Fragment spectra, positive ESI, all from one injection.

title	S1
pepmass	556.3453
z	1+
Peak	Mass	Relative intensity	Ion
1	89.058	100
2	184.072	91	C5H15NO4P+
3	104.106	54	C5H14NO+
4	71.086	32	C5H11+
5	556.342	21	C29H51NO7P+ (precursor)
6	162.068	20
7	133.084	12
8	428.210	12
9	185.075	11
10	195.121	9
11	85.104	9
12	294.169	9	C16H24NO4+
13	113.059	8	C6H9O2+
14	164.004	8
15	371.230	7
16	115.035	7
17	145.050	6	C6H9O4+
18	457.347	6
19	521.453	5
-> lysophosphatidylcholine; LPC 21:5; C29H50NO7P; [M+H]+. Double-bond position and branching are not determined. Elutes at 3.3 min.

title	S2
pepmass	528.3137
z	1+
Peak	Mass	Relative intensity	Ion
1	387.291	100	C25H39O3+
2	89.061	42
3	528.308	36	C27H47NO7P+ (precursor)
4	511.411	19
5	353.215	13
6	324.925	11
7	85.100	11	C6H13+
8	388.296	11
9	97.100	10	C7H13+
10	371.227	8
11	510.291	7
12	105.110	7
13	273.242	5	C16H33O3+
14	109.098	5
15	469.341	5
16	177.113	4
-> Fragments are those of a lysophosphatidylethanolamine. Mass fits LPE 22:5, C27H46NO7P, as [M+H]+. Elutes at 3.5 min.

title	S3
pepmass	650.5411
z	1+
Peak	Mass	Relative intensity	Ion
1	615.495	100	C39H67O5+ (loss of H2O + NH3)
2	337.275	58	C21H37O3+
3	353.269	52	C21H37O4+
4	305.214	38	C22H27N+•
5	311.239	32	C22H31O+
6	633.506	31	C39H69O6+ (loss of NH3)
7	97.065	30	C6H9O+
8	616.500	27
9	339.289	26	C21H39O3+
10	161.132	23	C12H17+
11	139.110	20
12	633.449	20
13	341.302	19
14	165.126	18
15	259.207	18	C18H27O+
16	650.544	18
17	147.115	17
18	217.193	15
19	313.268	13
20	117.068	13
21	333.242	11	C21H33O3+
22	306.214	9
23	355.280	8
24	435.347	4	C27H47O4+
25	85.104	4
-> The ion is C39H72NO6+. Confidence 0.97. Elutes at 5.9 min.

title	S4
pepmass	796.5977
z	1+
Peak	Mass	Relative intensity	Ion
1	184.073	100	C5H15NO4P+
2	655.564	91	C43H75O4+
3	737.558	22
4	656.571	13	C39H79NO4P+
5	778.658	12
6	497.401	11	C33H53O3+
7	372.098	9
8	474.335	9	C25H49NO5P+
9	764.630	8
10	718.397	6
11	782.571	5	C44H81NO8P+ (loss of CH2)
12	737.506	5	C42H74O8P+ (loss of C3H9N)
13	612.568	5
14	565.511	5
-> [M+H]+ of PE 40:4, C45H82NO8P. Confidence 0.96. Elutes at 6.9 min.

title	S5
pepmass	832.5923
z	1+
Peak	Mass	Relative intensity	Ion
1	184.073	100	C5H15NO4P+
2	832.584	50	C48H83NO8P+ (precursor)
3	216.183	38
4	572.467	34	C36H62NO4+
5	575.484	16
6	563.499	16	C36H67O4+
7	86.097	15	C5H12N+
8	629.553	13
9	536.472	9
10	544.971	9
11	565.519	8	C36H69O4+
12	546.472	8
13	548.482	6
14	561.479	6
-> [M+H]+ of PC 40:7, C48H82NO8P (rule-based lipid annotation). Elutes at 7.6 min.

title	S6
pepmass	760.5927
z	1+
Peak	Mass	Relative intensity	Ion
1	184.073	100	C5H15NO4P+
2	760.585	24	C42H83NO8P+ (precursor)
3	186.994	17
4	104.992	15
5	90.063	11
6	300.011	11
7	387.112	10
8	266.893	9
9	410.967	8
10	190.938	7	C4O7P+
11	514.850	6
12	60.054	6
13	433.009	5
14	698.921	5
15	185.080	4	C9H13O4+
-> [M+H]+ of PC 34:1, C42H82NO8P (rule-based lipid annotation). Elutes at 13.6 min.

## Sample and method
Mass spectrometer: 6560 Q-TOF LC/MS
Preparation in this study: Lipid extraction of zebrafish liver; LC-MS/MS on an Agilent 6560 ion mobility Q-TOF, MS2 acquisition of pooled QC samples.
Study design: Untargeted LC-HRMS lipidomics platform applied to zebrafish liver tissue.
Run type: pooled QC
Title: Lipidomics of zebrafish liver tissues
Keywords: lipidomics
Repository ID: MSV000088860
